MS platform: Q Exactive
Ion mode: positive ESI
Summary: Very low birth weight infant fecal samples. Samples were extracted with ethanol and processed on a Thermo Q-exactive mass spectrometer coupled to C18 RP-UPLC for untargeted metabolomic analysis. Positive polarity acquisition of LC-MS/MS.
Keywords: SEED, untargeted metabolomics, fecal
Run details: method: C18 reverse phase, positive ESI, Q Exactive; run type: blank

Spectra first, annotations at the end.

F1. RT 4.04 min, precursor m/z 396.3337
57.0704=34 [C4H9+] 59.0497=42 [C3H7O+] 71.0859=34 [C5H11+] 83.0856=9 [C6H11+] 85.1013=44 [C6H13+]
89.0598=100 [C4H9O2+] 109.1009=7 [C8H13+] 133.0647=35 [C9H9O+] 133.0856=57 [C6H13O3+] 177.1117=8 [C8H17O4+]
239.1491=24 [C10H23O6+ loss of C10H23N] 245.0782=12 379.3114=78 380.3109=8
F2. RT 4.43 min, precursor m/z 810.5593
57.0704=13 [C4H9+] 71.0858=31 [C5H11+] 85.1014=21 [C6H13+] 87.0441=28 [C4H7O2+] 89.0598=100 [C4H9O2+]
121.0647=7 [C8H9O+] 131.0705=13 [C6H11O3+] 133.0859=60 [C6H13O3+] 147.0807=6 [C10H11O+] 165.0911=5 [C10H13O2+]
177.1118=14 [C8H17O4+] 247.2047=12 [C17H27O+] 291.2314=18 [C19H31O2+] 447.3475=5
F3. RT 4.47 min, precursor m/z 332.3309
58.0656=21 [C3H8N+] 91.0543=52 [C7H7+] 92.0576=3 105.0335=3 149.0598=44
150.0632=4 240.2686=26 [C16H34N+ loss of C7H8] 241.2722=5 332.3308=100 [C23H42N+ precursor]
F4. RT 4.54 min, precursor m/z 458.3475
57.0704=22 [C4H9+] 71.0858=45 [C5H11+] 85.1012=27 [C6H13+] 89.0598=100 121.0648=59 [C8H9O+]
133.0859=60 165.0910=53 [C10H13O2+] 177.1121=10 209.1178=19 [C12H17O3+] 247.2048=18 [C17H27O+]
291.2315=17 315.1803=74 [C16H27O6+ loss of C9H21N] 316.1833=15 441.3210=18 [C25H45O6+ loss of NH3]
F5. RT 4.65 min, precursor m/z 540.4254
57.0704=5 [C4H9+] 62.0605=5 [C2H8NO+] 71.0858=4 [C5H11+] 81.0701=16 [C6H9+] 84.0809=7 [C5H10N+]
102.0914=33 [C5H12NO+] 103.0390=6 [C4H7O3+] 123.1168=42 [C9H15+] 283.2627=46 [C18H35O2+] 284.2660=8
340.3212=100 [C21H42NO2+] 341.3245=22 366.3362=4 [C23H44NO2+ loss of C8H14O4] 540.4255=33 [C31H58NO6+ precursor]
F6. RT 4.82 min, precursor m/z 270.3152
57.0703=37 [C4H9+] 67.0547=4 71.0858=25 [C5H11+ loss of C13H29N] 80.9481=5 81.0700=5
85.1013=18 [C6H13+ loss of C12H27N] 95.0858=6 97.1008=3 [C7H13+ loss of C11H27N] 123.0810=4 132.9872=5
133.9821=12 135.0030=15 164.9302=5 270.3153=100 [C18H40N+ precursor]
F7. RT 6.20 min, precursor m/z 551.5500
267.2789=9 [C17H35N2+] 268.2621=19 [C17H34NO+] 281.2944=11 [C18H37N2+] 282.2782=100 [C18H36NO+] 295.2752=11 [C18H35N2O+]
295.3100=29 [C19H39N2+] 296.2567=21 [C18H34NO2+] 296.2941=59 [C19H38NO+] 297.2976=9 299.3051=23 [C18H39N2O+]
309.3248=10 [C20H41N2+] 310.3096=22 [C20H40NO+] 313.2859=11 [C18H37N2O2+] 313.3178=14

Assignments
F1 (396.3337): Likely formula C20H42O6 ([M+NH4]+, ion C20H46NO6+). Likely class: Organooxygen compounds. Estimated probability 0.94.
Chance of each structure for C20H42O6 [M+NH4]+: 2-[2-[2-[2-(2-decoxyethoxy)ethoxy]ethoxy]ethoxy]ethanol, CCCCCCCCCCOCCOCCOCCOCCOCCO, p=52%; CCCCC(C)CCCCOCCOCCOCCOCCOCCO, p=6%; CCCCCCC(C)CCOCCOCCOCCOCCOCCO, p=5%; CC(C)CCCCCCCOCCOCCOCCOCCOCCO, p=4%; CCCCCC(C)CCCOCCOCCOCCOCCOCCO, p=4%; something else, p=29%
F2 (810.5593): Likely formula C41H76O14 ([M+NH4]+, ion C41H80NO14+). Likely class: Phenol ethers.
Chance of each structure for C41H76O14 [M+NH4]+: CCCCCCCCCc1ccc(OCCOCCOCCOCCOCCOCCOCCOCCOCCOCCOCCOCCOCCO)cc1, p=46%; CCCCCCC(C)(C)c1ccc(OCCOCCOCCOCCOCCOCCOCCOCCOCCOCCOCCOCCOCCO)cc1, p=7%; CCC(C)CCC(CC)c1ccc(OCCOCCOCCOCCOCCOCCOCCOCCOCCOCCOCCOCCOCCO)cc1, p=5%; CCCCCC(C)(CC)c1ccc(OCCOCCOCCOCCOCCOCCOCCOCCOCCOCCOCCOCCOCCO)cc1, p=4%; something else, p=38%
F3 (332.3309): The ion is C23H42N+.
F4 (458.3475): The ion is C25H48NO6+. Likely class: Benzene and substituted derivatives.
F5 (540.4254): Likely formula C31H57NO6 ([M+H]+, ion C31H58NO6+). Likely class: Fatty Acyls. Estimated probability 0.94.
Chance of each structure for C31H57NO6 [M+H]+: CCCCCCCCCCCCCCCC(=O)OCCN1C(C)(C)CC(OC(=O)CCC(=O)O)CC1(C)C (in silico), p=23%; something else, p=77%
F6 (270.3152): The ion is C18H40N+. Estimated probability 1.00.
F7 (551.5500): Likely formula C35H70N2O2 ([M+H]+, ion C35H71N2O2+).
Chance of each structure for C35H70N2O2 [M+H]+: N-[2-(hexadecanoylamino)ethyl]heptadecanamide, CCCCCCCCCCCCCCCCC(=O)NCCNC(=O)CCCCCCCCCCCCCCC, p=52%; N-[3-(hexadecanoylamino)propyl]hexadecanamide, CCCCCCCCCCCCCCCC(=O)NCCCNC(=O)CCCCCCCCCCCCCCC, p=8%; something else, p=40%
